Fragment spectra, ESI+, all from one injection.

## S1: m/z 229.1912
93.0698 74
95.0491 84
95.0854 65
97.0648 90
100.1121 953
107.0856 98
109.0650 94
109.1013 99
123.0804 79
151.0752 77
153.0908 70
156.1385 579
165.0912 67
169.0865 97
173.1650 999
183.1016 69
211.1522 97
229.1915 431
The ion is C12H25N2O2+. Likely class: Carboxylic acids and derivatives. RT 262 s.
Fragment ions: m/z 229.1915 C12H25N2O2+ precursor | m/z 173.1650 C9H21N2O+ (loss of C3H4O) | m/z 156.1385 C9H18NO+ (loss of C3H7NO) | m/z 123.0804 C8H11O+ | m/z 109.1013 C8H13+ | m/z 109.0650 C7H9O+ | m/z 107.0856 C8H11+ | m/z 100.1121 C6H14N+ | m/z 97.0648 C6H9O+ | m/z 95.0854 C7H11+ | m/z 95.0491 C6H7O+ | m/z 93.0698 C7H9+

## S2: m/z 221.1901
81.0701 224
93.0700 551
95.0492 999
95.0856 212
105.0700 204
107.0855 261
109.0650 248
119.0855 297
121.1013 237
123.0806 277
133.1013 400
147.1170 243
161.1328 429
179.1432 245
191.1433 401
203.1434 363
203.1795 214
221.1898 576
The ion is C15H25O+. RT 548 s.
Fragment ions: m/z 221.1898 C15H25O+ precursor | m/z 203.1795 C15H23+ (loss of H2O) | m/z 191.1433 C13H19O+ (loss of C2H6) | m/z 179.1432 C12H19O+ (loss of C3H6) | m/z 161.1328 C12H17+ (loss of C3H8O) | m/z 147.1170 C11H15+ (loss of C4H10O) | m/z 133.1013 C10H13+ (loss of C5H12O) | m/z 123.0806 C8H11O+ (loss of C7H14) | m/z 121.1013 C9H13+ | m/z 119.0855 C9H11+ | m/z 109.0650 C7H9O+ | m/z 107.0855 C8H11+ | m/z 105.0700 C8H9+ | m/z 95.0856 C7H11+ | m/z 95.0492 C6H7O+ | m/z 93.0700 C7H9+ | m/z 81.0701 C6H9+

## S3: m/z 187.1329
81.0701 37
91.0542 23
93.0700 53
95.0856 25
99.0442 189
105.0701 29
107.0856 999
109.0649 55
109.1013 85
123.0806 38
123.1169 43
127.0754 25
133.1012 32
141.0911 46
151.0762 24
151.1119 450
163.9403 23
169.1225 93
Ion C10H19O3+, likely [M+H]+ of C10H18O3; structure open. RT 218 s.
Fragment ions: m/z 169.1225 C10H17O2+ (loss of H2O) | m/z 151.1119 C10H15O+ (loss of 2 H2O) | m/z 141.0911 C8H13O2+ (loss of C2H6O) | m/z 123.1169 C9H15+ (loss of CH2O2 + H2O) | m/z 109.1013 C8H13+ (loss of C2H6O3) | m/z 109.0649 C7H9O+ (loss of C3H10O2) | m/z 107.0856 C8H11+ (loss of C2H8O3) | m/z 99.0442 C5H7O2+ (loss of C5H12O) | m/z 93.0700 C7H9+ (loss of C3H10O3)

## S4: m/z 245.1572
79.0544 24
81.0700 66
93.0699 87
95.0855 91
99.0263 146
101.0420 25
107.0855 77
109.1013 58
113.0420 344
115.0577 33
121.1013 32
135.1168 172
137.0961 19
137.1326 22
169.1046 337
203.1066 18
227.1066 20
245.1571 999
Precursor ion composition C13H25O2S+; no structure assigned. RT 471 s.
Fragment ions: m/z 245.1571 C13H25O2S+ precursor | m/z 169.1046 C10H17S+ (loss of C3H8O2) | m/z 137.1326 C10H17+ | m/z 137.0961 C9H13O+ | m/z 135.1168 C10H15+ | m/z 121.1013 C9H13+ | m/z 115.0577 C6H11S+ | m/z 113.0420 C6H9S+ | m/z 109.1013 C8H13+ | m/z 107.0855 C8H11+ | m/z 101.0420 C5H9S+ | m/z 99.0263 C5H7S+ | m/z 95.0855 C7H11+ | m/z 93.0699 C7H9+ | m/z 81.0700 C6H9+ | m/z 79.0544 C6H7+

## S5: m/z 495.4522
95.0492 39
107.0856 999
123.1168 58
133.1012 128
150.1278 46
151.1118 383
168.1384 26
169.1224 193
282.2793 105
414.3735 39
Tentative composition C30H59N2O3+. This ion alone may not settle the call. RT 688 s.
Fragment ions: m/z 282.2793 C18H36NO+ | m/z 169.1224 C10H17O2+ | m/z 151.1118 C10H15O+ | m/z 150.1278 C10H16N+ | m/z 133.1012 C10H13+ | m/z 123.1168 C9H15+ | m/z 107.0856 C8H11+

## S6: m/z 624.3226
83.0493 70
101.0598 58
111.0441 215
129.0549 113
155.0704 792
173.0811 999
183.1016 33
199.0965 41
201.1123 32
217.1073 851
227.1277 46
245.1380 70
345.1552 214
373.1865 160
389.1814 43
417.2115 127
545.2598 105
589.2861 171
Ion C28H50NO14+, likely [M+NH4]+ of C28H46O14; structure open. Likely class: Carboxylic acids and derivatives. RT 494 s.
Fragment ions: m/z 589.2861 C28H45O13+ (loss of H2O + NH3) | m/z 545.2598 C26H41O12+ (loss of C2H9NO2) | m/z 417.2115 C20H33O9+ | m/z 389.1814 C18H29O9+ | m/z 373.1865 C18H29O8+ | m/z 345.1552 C16H25O8+ | m/z 245.1380 C12H21O5+ | m/z 227.1277 C12H19O4+ | m/z 217.1073 C10H17O5+ | m/z 199.0965 C10H15O4+ | m/z 173.0811 C8H13O4+ | m/z 155.0704 C8H11O3+ | m/z 129.0549 C6H9O3+ | m/z 111.0441 C6H7O2+ | m/z 101.0598 C5H9O2+ | m/z 83.0493 C5H7O+

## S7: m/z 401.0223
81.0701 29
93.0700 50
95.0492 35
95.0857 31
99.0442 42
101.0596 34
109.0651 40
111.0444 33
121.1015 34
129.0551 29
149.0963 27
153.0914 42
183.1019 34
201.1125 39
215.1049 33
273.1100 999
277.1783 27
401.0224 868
No annotation. RT 524 s.

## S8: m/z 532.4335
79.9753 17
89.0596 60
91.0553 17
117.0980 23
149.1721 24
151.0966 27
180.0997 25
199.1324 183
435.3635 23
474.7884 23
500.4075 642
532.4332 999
The ion is C31H59NNaO4+. This ion alone may not settle the call. RT 751 s.
Fragment ions: m/z 532.4332 C31H59NNaO4+ precursor | m/z 500.4075 C30H55NNaO3+ (loss of CH4O) | m/z 199.1324 C11H19O3+ | m/z 151.0966 C6H15O4+

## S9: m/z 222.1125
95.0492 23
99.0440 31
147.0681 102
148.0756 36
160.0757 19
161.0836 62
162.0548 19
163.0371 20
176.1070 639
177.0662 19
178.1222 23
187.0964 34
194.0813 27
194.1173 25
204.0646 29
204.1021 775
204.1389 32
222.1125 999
Level 3: related to the [M+H]+ ion of 5-Methylmellein, Cc1ccc(O)c2c1CC(C)OC2=O, with +CH3N (+29.0265 Da). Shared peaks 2, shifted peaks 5. Ion C12H16NO3+, neutral C12H15NO3. The link is tentative. RT 150 s.
Fragment ions: m/z 222.1125 C12H16NO3+ precursor | m/z 204.1021 C12H14NO2+ (loss of H2O) | m/z 194.1173 C11H16NO2+ (loss of CO) | m/z 176.1070 C11H14NO+ (loss of CH2O2)

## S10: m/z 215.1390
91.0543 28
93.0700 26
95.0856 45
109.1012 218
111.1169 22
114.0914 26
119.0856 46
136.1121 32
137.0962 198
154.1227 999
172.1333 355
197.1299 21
Ion C10H19N2O3+, likely [M+H]+ of C10H18N2O3; structure open. RT 253 s.
Possible structures for C10H18N2O3 [M+H]+ (probability): 35% Dethiobiotin, CC1NC(=O)NC1CCCCCC(=O)O | 4% 2-[1-[(carbamoylamino)methyl]cyclohexyl]acetic acid, NC(=O)NCC1(CC(=O)O)CCCCC1 | 61% other
Fragment ions: m/z 172.1333 C9H18NO2+ (loss of HNCO) | m/z 154.1227 C9H16NO+ (loss of CH3NO2) | m/z 137.0962 C9H13O+ (loss of CH6N2O2) | m/z 119.0856 C9H11+ (loss of CH8N2O3) | m/z 109.1012 C8H13+ | m/z 95.0856 C7H11+

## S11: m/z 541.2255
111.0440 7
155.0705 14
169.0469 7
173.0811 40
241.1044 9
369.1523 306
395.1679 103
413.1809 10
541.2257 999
Ion C24H38NaO12+, likely [M+Na]+ of C24H38O12; structure open. Likely class: Carboxylic acids and derivatives. RT 489 s.
Possible structures for C24H38O12 [M+Na]+ (probability): 15% O=C(O)CCCCC(=O)OCCOC(=O)CCCCCCC(=O)OCCOC(=O)CCCCC(=O)O (in silico) | 85% other
Fragment ions: m/z 541.2257 C24H38NaO12+ precursor | m/z 395.1679 C18H28NaO8+ | m/z 369.1523 C16H26NaO8+ | m/z 173.0811 C8H13O4+ | m/z 155.0705 C8H11O3+

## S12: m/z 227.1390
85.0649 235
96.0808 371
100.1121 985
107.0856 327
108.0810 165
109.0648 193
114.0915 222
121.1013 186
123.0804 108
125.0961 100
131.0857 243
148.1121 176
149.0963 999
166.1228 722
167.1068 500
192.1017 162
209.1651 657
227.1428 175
Ion C11H19N2O3+, likely [M+H]+ of C11H18N2O3; structure open. RT 146 s.
Fragment ions: m/z 192.1017 C11H14NO2+ (loss of H2O + NH3) | m/z 167.1068 C10H15O2+ (loss of CH4N2O) | m/z 166.1228 C10H16NO+ (loss of CH3NO2) | m/z 149.0963 C10H13O+ (loss of CH6N2O2) | m/z 148.1121 C10H14N+ (loss of CH5NO3) | m/z 131.0857 C10H11+ (loss of CH8N2O3) | m/z 125.0961 C8H13O+ | m/z 123.0804 C8H11O+ | m/z 121.1013 C9H13+ | m/z 114.0915 C6H12NO+ | m/z 109.0648 C7H9O+ | m/z 108.0810 C7H10N+ | m/z 107.0856 C8H11+ | m/z 100.1121 C6H14N+ | m/z 96.0808 C6H10N+ | m/z 85.0649 C5H9O+

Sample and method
Source given for the study: environmental samples
Instrument: Q Exactive
Study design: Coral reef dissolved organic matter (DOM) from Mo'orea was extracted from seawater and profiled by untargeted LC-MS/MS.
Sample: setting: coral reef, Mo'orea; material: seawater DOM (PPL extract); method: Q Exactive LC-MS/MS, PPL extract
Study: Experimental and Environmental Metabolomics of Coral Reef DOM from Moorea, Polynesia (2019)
